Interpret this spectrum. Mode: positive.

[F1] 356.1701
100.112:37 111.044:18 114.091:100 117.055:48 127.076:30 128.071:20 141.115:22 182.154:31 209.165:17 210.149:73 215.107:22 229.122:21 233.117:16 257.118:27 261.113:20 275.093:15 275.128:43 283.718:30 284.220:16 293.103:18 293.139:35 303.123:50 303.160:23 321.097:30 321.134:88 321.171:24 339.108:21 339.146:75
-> Composition C17H26NO7+; not identified further. Confidence 1.00. Elutes at 4.7 min.

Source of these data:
Source given for the study: environmental samples
MS platform: Q Exactive
Study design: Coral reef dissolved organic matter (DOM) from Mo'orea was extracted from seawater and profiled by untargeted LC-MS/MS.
Method: Q Exactive LC-MS/MS, PPL extract
Setting: coral reef, Mo'orea
Material: seawater DOM (PPL extract)
Dataset: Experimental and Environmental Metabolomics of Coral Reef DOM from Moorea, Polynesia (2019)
